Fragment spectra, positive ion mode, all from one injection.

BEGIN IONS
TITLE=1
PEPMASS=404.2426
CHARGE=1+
93.0715 2
95.0871 3
107.0871 2
109.0665 3
109.1028 1
121.0666 2
121.1030 1
123.0822 2
135.0821 10
138.0911 1
145.1028 2
149.0961 2
163.0750 1
305.1747 2
332.1761 3
344.2216 70 C21H30NO3+ loss of C2H4O2
351.2164 2
404.2411 100 precursor
END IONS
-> Ion C23H34NO5+, likely [M+H]+ of C23H33NO5; structure open. (p = 0.91). tR 6.1 min.

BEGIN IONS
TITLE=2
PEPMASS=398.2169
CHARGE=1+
130.0862 14
271.1326 21 C17H19O3+
271.1688 19 C18H23O2+
281.1530 19 C19H21O2+
289.1429 15 C17H21O4+
299.1272 24 C18H19O4+ loss of C2H13NO3
299.1636 34 C19H23O3+ loss of CH9NO4
317.1377 40 C18H21O5+ loss of C2H11NO2
317.1744 31 C19H25O4+ loss of CH7NO3
327.1588 37 C20H23O4+ loss of H9NO3
335.1483 30 C18H23O6+ loss of C2H9NO
335.1851 14 C19H27O5+ loss of CH5NO2
345.1323 30
345.1696 69 C20H25O5+ loss of 2 H2O + NH3
363.1422 54
363.1805 100 C20H27O6+ loss of H2O + NH3
381.1531 39
381.1922 19
END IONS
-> Ion C20H32NO7+, likely [M+NH4]+ of C20H28O7; structure open. (p = 0.95). tR 5.8 min.

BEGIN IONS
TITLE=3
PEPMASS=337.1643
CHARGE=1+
93.0698 28 C7H9+
95.0854 25 C7H11+
105.0698 24 C8H9+
107.0854 32 C8H11+
109.0647 26 C7H9O+
119.0854 27 C9H11+
135.0804 24
145.1011 25
213.1272 24 C15H17O+
231.1375 25 C15H19O2+
255.1376 30 C17H19O2+ loss of CH6O4
259.1326 25 C16H19O3+ loss of C2H6O3
273.1479 45 C17H21O3+ loss of CH2O2 + H2O
291.1583 25 C17H23O4+ loss of CH2O2
301.1428 44 C18H21O4+ loss of 2 H2O
301.1789 26
319.1536 71 C18H23O5+ loss of H2O
337.1626 100 precursor
END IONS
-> Ion C18H25O6+, likely [M+H]+ of C18H24O6; structure open. (p = 0.90). tR 5.8 min.

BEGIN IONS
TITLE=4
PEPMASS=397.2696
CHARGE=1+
93.0698 2
95.0489 2
95.0854 2
98.0963 4 C6H12N+
107.0854 2
152.1434 2
168.1383 2
182.1537 5 C11H20NO+
244.2058 5 C17H26N+
261.2318 4 C17H29N2+
262.2161 4 C17H28NO+
279.2424 72 C17H31N2O+
297.2527 37 C17H33N2O2+
361.2460 2
362.1670 2
379.2586 16 C21H35N2O4+ loss of H2O
380.1757 2
397.2691 100 precursor
END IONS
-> Ion C21H37N2O5+, likely [M+H]+ of C21H36N2O5; structure open. (p = 0.86). tR 6.1 min.

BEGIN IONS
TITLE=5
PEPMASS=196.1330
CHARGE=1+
95.0855 2
105.0698 3
107.0854 3
113.9636 3
122.0963 3
133.0645 2
150.0908 11 C9H12NO+ loss of C2H6O
150.1270 4
152.1067 2
164.0705 3
164.1064 2
178.1223 100 C11H16NO+ loss of H2O
196.1328 83 precursor
END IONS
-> Ion formula C11H18NO2+; adduct and structure open. (p = 1.00). tR 5.9 min.

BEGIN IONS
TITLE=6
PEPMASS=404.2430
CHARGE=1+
81.0700 2
95.0490 3
95.0854 4
105.0699 3
107.0853 3
109.0647 4
119.0853 3
121.0645 3
123.0802 2
133.1007 3
135.0802 14
149.0958 3
323.1483 3
333.1683 3
333.2057 2
344.2216 100 C21H30NO3+ loss of C2H4O2
351.1794 3
404.2407 89 precursor
END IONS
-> Ion C23H34NO5+, likely [M+H]+ of C23H33NO5; structure open. (p = 0.90). tR 5.7 min.

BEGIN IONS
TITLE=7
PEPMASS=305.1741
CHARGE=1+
93.0698 8 C7H9+
105.0698 8 C8H9+
107.0854 10 C8H11+
109.0645 8 C7H9O+
119.0854 9 C9H11+
145.1009 10
157.1010 9 C12H13+
159.1166 8
221.1170 34 C13H17O3+ loss of C5H8O
227.1427 8 C16H19O+ loss of C2H6O3
241.1215 8 C16H17O2+ loss of C2H8O2
245.1533 9 C16H21O2+ loss of C2H4O2
259.1680 9 C17H23O2+ loss of CH2O2
269.1521 10 C18H21O2+ loss of 2 H2O
270.1772 10
287.1274 13
287.1637 21 C18H23O3+ loss of H2O
305.1739 100 precursor
END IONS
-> Ion formula C18H25O4+; adduct and structure open. (p = 1.00). tR 6.1 min.

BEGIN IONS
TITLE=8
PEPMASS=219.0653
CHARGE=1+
91.0541 5 C7H7+
103.0541 3
115.0540 4
116.0619 3
119.0490 3
131.0490 3
131.0853 3
143.0490 13 C10H7O+ loss of C2H4O3
145.1009 4
159.0439 10 C10H7O2+ loss of C2H4O2
159.1167 5
160.0517 32 C10H8O2+•
173.0957 4
173.1322 3
175.0751 100 C11H11O2+ loss of CO2
187.0387 21 C11H7O3+ loss of CH4O
205.0492 14 C11H9O4+ loss of CH2
219.0650 20 precursor
END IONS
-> Ion formula C12H11O4+; adduct and structure open. (p = 1.00). tR 5.8 min.

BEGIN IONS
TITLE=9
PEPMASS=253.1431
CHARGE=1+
95.0854 19 C7H11+
105.0697 21 C8H9+
107.0854 27 C8H11+
119.0854 27 C9H11+
121.1010 21
125.0959 28 C8H13O+
133.1009 31
147.1166 30 C11H15+
161.0961 20 C11H13O+ loss of C3H8O3
175.1116 31 C12H15O+ loss of C2H6O3
189.1271 39 C13H17O+ loss of CH2O2 + H2O
193.1221 35 C12H17O2+ loss of C2H4O2
207.1376 61 C13H19O2+ loss of CH2O2
217.1226 45 C14H17O2+ loss of 2 H2O
217.1580 30
235.1324 100 C14H19O3+ loss of H2O
235.1685 44
253.1432 71 precursor
END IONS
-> Ion C14H21O4+, likely [M+H]+ of C14H20O4; structure open. (p = 0.94). tR 6.0 min.

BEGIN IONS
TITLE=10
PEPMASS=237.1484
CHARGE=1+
93.0697 13 C7H9+
107.0854 18 C8H11+
109.0646 13 C7H9O+
119.0854 14 C9H11+
121.1010 17
131.0853 15 C10H11+
133.1009 19
135.0803 14
145.1010 15
149.0959 13 C10H13O+ loss of C4H8O2
159.1167 37
173.1322 14 C13H17+ loss of CH2O2 + H2O
177.1271 21 C12H17O+ loss of C2H4O2
181.0858 14
191.1063 18 C12H15O2+ loss of C2H6O
219.1017 15
219.1374 31 C14H19O2+ loss of H2O
237.1482 100 precursor
END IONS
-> Level 3: related to the [M+H]+ ion of parthenolide, C=C1C(=O)OC2C1CCC(C)=CCCC1(C)OC21, with -C (-12.0000 Da). Ion C14H21O3+, neutral C14H20O3. The scaffold is a hypothesis. tR 6.0 min.

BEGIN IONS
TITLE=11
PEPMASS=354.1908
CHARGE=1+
103.0753 15 C5H11O2+
131.0701 100 C6H11O3+
155.1063 26 C9H15O2+
217.1220 13 C14H17O2+
231.1378 16 C15H19O2+
245.1534 18 C16H21O2+
255.1375 18 C17H19O2+ loss of CH9NO4
263.1272 19 C15H19O4+ loss of C3H9NO2
273.1479 42 C17H21O3+ loss of CH7NO3
277.1428 17 C16H21O4+ loss of C2H7NO2
291.1582 34 C17H23O4+ loss of CH5NO2
301.1427 43 C18H21O4+ loss of 2 H2O + NH3
301.1785 16
319.1167 18
319.1534 85 C18H23O5+ loss of H2O + NH3
319.1899 21
337.1263 17
337.1637 74 C18H25O6+ loss of NH3
END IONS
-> Ion C18H28NO6+, likely [M+NH4]+ of C18H24O6; structure open. (p = 0.95). tR 5.9 min.

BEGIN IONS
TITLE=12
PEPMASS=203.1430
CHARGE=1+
105.0697 25 C8H9+ loss of C6H10O
119.0853 45 C9H11+ loss of C5H8O
129.0696 18 C10H9+ loss of C4H10O
131.0853 22 C10H11+ loss of C4H8O
133.1010 30
143.0853 21 C11H11+ loss of C3H8O
145.1010 24
147.0802 18 C10H11O+ loss of C4H8
147.1165 25 C11H15+ loss of C3H4O
157.1010 37 C12H13+ loss of C2H6O
159.1166 29
161.0959 27 C11H13O+ loss of C3H6
161.1321 31 C12H17+ loss of C2H2O
175.0749 44
175.1112 30 C12H15O+ loss of C2H4
175.1477 17 C13H19+ loss of CO
185.1322 25 C14H17+ loss of H2O
203.1425 100 precursor
END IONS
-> Ion formula C14H19O+; adduct and structure open. (p = 1.00). tR 5.9 min.

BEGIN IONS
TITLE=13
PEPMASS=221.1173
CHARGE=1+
105.0698 17 C8H9+
119.0853 25 C9H11+
121.0646 14 C8H9O+
133.1009 28
137.0959 18 C9H13O+ loss of C4H4O2
147.1166 25 C11H15+ loss of C2H2O3
149.0596 100 C9H9O2+ loss of C4H8O
157.1011 19 C12H13+ loss of CH2O2 + H2O
161.0595 40 C10H9O2+ loss of C3H8O
161.0958 25 C11H13O+ loss of C2H4O2
161.1322 14
175.1115 68 C12H15O+ loss of CH2O2
179.1063 16 C11H15O2+ loss of C2H2O
185.0594 31
193.1219 19 C12H17O2+ loss of CO
203.0702 17
203.1057 48 C13H15O2+ loss of H2O
221.1167 72 precursor
END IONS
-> Ion formula C13H17O3+; adduct and structure open. (p = 1.00). tR 6.0 min.

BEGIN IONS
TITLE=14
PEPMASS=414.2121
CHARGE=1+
95.0854 22 C7H11+
103.0752 53 C5H11O2+
107.0854 25 C8H11+
109.0647 24 C7H9O+
123.0801 23
165.0909 22 C10H13O2+
269.1530 26 C18H21O2+
287.1634 32 C18H23O3+
315.1578 50 C19H23O4+ loss of CH9NO4
333.1317 23 C18H21O6+ loss of C2H11NO2
333.1689 69 C19H25O5+ loss of CH7NO3
343.1531 41 C20H23O5+ loss of H9NO3
351.1798 32 C19H27O6+ loss of CH5NO2
361.1638 87 C20H25O6+ loss of 2 H2O + NH3
361.2015 25
379.1355 29
379.1743 100 C20H27O7+ loss of H2O + NH3
397.1894 36
END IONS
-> Ion C20H32NO8+, likely [M+NH4]+ of C20H28O8; structure open. (p = 0.96). tR 6.1 min.

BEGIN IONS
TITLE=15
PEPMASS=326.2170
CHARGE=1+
87.0440 13 C4H7O2+
89.0596 48 C4H9O2+
101.0960 18 C6H13O+
103.0388 100 C4H7O3+
103.0752 91 C5H11O2+
121.0858 10
125.0595 16 C7H9O2+
133.0857 11
145.1221 24 C8H17O2+
147.0649 9 C6H11O4+
147.1012 10 C7H15O3+
189.1481 10 C10H21O3+
207.1221 11 C9H19O5+
231.1013 10
291.1219 33
291.1580 12
309.1317 11
309.1939 19
END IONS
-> Ion C14H32NO7+, likely [M+NH4]+ of C14H28O7; structure open. (p = 0.96). tR 6.0 min.

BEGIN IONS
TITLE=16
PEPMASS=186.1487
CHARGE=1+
79.0542 4
81.0699 7 C6H9+
91.0541 26 C7H7+ loss of C3H13NO2
93.0698 26 C7H9+ loss of C3H11NO2
95.0489 3
95.0854 82 C7H11+ loss of C3H9NO2
100.0755 4 C5H10NO+ loss of C5H10O
109.0648 3
109.1011 89 C8H13+ loss of C2H7NO2
111.0803 4 C7H11O+ loss of C3H9NO
112.1118 7 C7H14N+ loss of C3H6O2
119.0854 56 C9H11+ loss of CH9NO2
124.1118 3
134.0962 14 C9H12N+ loss of CH8O2
136.1119 9 C9H14N+ loss of CH6O2
137.0959 98 C9H13O+ loss of CH7NO
154.1224 35 C9H16NO+ loss of CH4O
186.1486 100 precursor
END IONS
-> Ion formula C10H20NO2+; adduct and structure open. (p = 1.00). tR 5.7 min.

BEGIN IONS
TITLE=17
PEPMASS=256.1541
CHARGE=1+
99.0439 6 C5H7O2+
105.0697 17 C8H9+
107.0854 5 C8H11+
119.0853 42 C9H11+
133.1009 51
147.0802 23 C10H11O+
147.1166 35 C11H15+
157.1011 13 C12H13+ loss of CH9NO4
161.0959 6 C11H13O+ loss of C2H9NO3
165.0908 19 C10H13O2+ loss of C3H9NO2
175.1115 100 C12H15O+ loss of CH7NO3
177.1270 6 C12H17O+ loss of CH5NO3
179.1063 9 C11H15O2+ loss of C2H7NO2
193.1219 79 C12H17O2+ loss of CH5NO2
203.1063 75 C13H15O2+ loss of 2 H2O + NH3
221.1170 52 C13H17O3+ loss of H2O + NH3
239.1274 43 C13H19O4+ loss of NH3
256.1532 5 precursor
END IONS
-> Ion C13H22NO4+, likely [M+NH4]+ of C13H18O4; structure open. (p = 0.99). tR 6.0 min.

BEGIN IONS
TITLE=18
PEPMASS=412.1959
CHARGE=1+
103.0389 14 C4H7O3+
159.1166 13
285.1479 25 C18H21O3+
303.1581 20 C18H23O4+
313.1425 41 C19H21O4+ loss of CH9NO4
313.1789 24
317.1377 18 C18H21O5+ loss of C2H9NO3
331.1533 71 C19H23O5+ loss of CH7NO3
331.1902 19
341.1378 23 C20H21O5+ loss of H9NO3
341.1748 22
349.1640 41 C19H25O6+ loss of CH5NO2
359.1479 61 C20H23O6+ loss of 2 H2O + NH3
359.1857 34
377.1589 100 C20H25O7+ loss of H2O + NH3
377.1975 33
395.1700 62 C20H27O8+ loss of NH3
412.2005 16 precursor
END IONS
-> Ion C20H30NO8+, likely [M+NH4]+ of C20H26O8; structure open. (p = 0.96). tR 6.0 min.

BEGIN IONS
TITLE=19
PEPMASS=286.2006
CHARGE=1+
95.0854 8 C7H11+
105.0697 7 C8H9+
133.1009 7
145.1010 7
147.1166 11 C11H15+
159.1167 52
173.1323 8 C13H17+
177.1271 17 C12H17O+
187.1478 29 C14H19+ loss of CH9NO4
191.1427 89 C13H19O+ loss of C2H9NO3
205.1228 8 C13H17O2+ loss of C2H11NO2
205.1584 46 C14H21O+ loss of CH7NO3
215.1428 12 C15H19O+ loss of H9NO3
233.1533 100 C15H21O2+ loss of 2 H2O + NH3
251.1275 13
251.1638 42 C15H23O3+ loss of H2O + NH3
269.1379 8
269.1743 12 C15H25O4+ loss of NH3
END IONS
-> Ion formula C15H28NO4+; adduct and structure open. (p = 1.00). tR 6.0 min.

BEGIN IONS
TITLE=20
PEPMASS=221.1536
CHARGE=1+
105.0698 39 C8H9+
107.0854 100 C8H11+
119.0854 58 C9H11+
133.1009 60
147.0802 24 C10H11O+ loss of C4H10O
147.1165 38 C11H15+ loss of C3H6O2
157.1011 27 C12H13+ loss of C2H8O2
161.0596 27
161.0959 46 C11H13O+ loss of C3H8O
161.1323 61 C12H17+ loss of C2H4O2
175.0753 31
175.1114 65 C12H15O+ loss of C2H6O
175.1476 33 C13H19+ loss of CH2O2
193.1219 43 C12H17O2+ loss of C2H4
203.0703 35
203.1062 46
203.1428 58 C14H19O+ loss of H2O
221.1528 95 precursor
END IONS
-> Ion formula C14H21O2+; adduct and structure open. (p = 1.00). tR 5.9 min.
